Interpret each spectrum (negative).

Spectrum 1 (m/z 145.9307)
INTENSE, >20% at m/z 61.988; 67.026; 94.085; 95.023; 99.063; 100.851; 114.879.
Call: Unknown. RT = 5.7 min CE 35.

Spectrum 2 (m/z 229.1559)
INTENSE, >20% at m/z 130.087 [C6H12NO2-]; 138.964; 185.166 [C10H21N2O-]; 229.156 [C11H21N2O3- precursor].
MODERATE, 5-20% at m/z 54.915; 68.995; 108.032; 154.959.
Call: C11H21N2O3-; most likely C11H22N2O3 as [M-H]-. No structure assigned. RT = 5.9 min CE 35.
Ranked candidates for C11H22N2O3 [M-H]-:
Valylleucine, CC(C)CC(NC(=O)C(N)C(C)C)C(=O)O 0.19
ValylIsoleucine, CCC(C)C(NC(=O)C(N)C(C)C)C(=O)O 0.10
something else 0.71

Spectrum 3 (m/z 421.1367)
INTENSE, >20% at m/z 255.089 [C13H11N4O2-].
MODERATE, 5-20% at m/z 151.923; 212.083 [C12H10N3O-]; 256.092.
FAINT, <5% at m/z 207.246; 231.082; 239.903; 375.130; 375.204; 417.769.
Call: Composition C18H21N4O8-; not identified further. RT = 7.2 min CE 35.

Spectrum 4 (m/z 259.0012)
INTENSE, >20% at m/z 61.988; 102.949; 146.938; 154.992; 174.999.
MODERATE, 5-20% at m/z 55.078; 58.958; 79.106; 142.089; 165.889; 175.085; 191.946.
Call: Unassigned. RT = 7.4 min CE 35.

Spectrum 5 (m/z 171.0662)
INTENSE, >20% at m/z 127.076 [C7H11O2-].
MODERATE, 5-20% at m/z 54.935; 102.956; 105.948; 126.881; 131.941; 146.012; 171.066 [C8H11O4- precursor].
Call: C8H11O4-; most likely C8H12O4 as [M-H]-. No structure assigned. RT = 7.9 min CE 35.
Ranked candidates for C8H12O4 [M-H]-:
1,4-Cyclohexanedicarboxylic acid, O=C(O)C1CCC(C(=O)O)CC1 0.20
cyclohexane-1,1-dicarboxylic acid, O=C(O)C1(C(=O)O)CCCCC1 0.07
1,2-Cyclohexanedicarboxylic acid, O=C(O)C1CCCCC1C(=O)O 0.06
1,3-Cyclohexanedicarboxylic acid, O=C(O)C1CCCC(C(=O)O)C1 0.05
something else 0.62

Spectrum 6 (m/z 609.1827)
INTENSE, >20% at m/z 301.071 [C16H13O6-].
MODERATE, 5-20% at m/z 61.988; 182.900; 204.772; 353.402; 368.946; 459.030.
Call: Composition C28H33O15-; not identified further. RT = 8.0 min CE 35.

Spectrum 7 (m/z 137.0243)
INTENSE, >20% at m/z 93.034 [C6H5O-].
MODERATE, 5-20% at m/z 137.024 [C7H5O3- precursor].
FAINT, <5% at m/z 63.916; 65.039 [C5H5-]; 80.070; 129.946; 130.846.
Call: Composition C7H5O3-; not identified further. RT = 8.2 min CE 35.

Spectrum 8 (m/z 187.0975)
INTENSE, >20% at m/z 125.097 [C8H13O-]; 187.097 [C9H15O4- precursor].
MODERATE, 5-20% at m/z 61.988; 97.066 [C6H9O-]; 123.081 [C8H11O-]; 141.868.
FAINT, <5% at m/z 57.034 [C3H5O-]; 79.957; 95.050; 143.107; 159.878.
Call: C9H15O4-; most likely C9H16O4 as [M-H]-. No structure assigned. RT = 8.4 min CE 35.
Ranked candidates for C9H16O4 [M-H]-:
Azelaic acid, O=C(O)CCCCCCCC(=O)O 0.29
something else 0.71

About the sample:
Sample origin: Vibrio cholerae
Instrument: Thermo Fusion Orbitrap
Material: bacterial cells
Strain: N16961 background
Method: rp neg
This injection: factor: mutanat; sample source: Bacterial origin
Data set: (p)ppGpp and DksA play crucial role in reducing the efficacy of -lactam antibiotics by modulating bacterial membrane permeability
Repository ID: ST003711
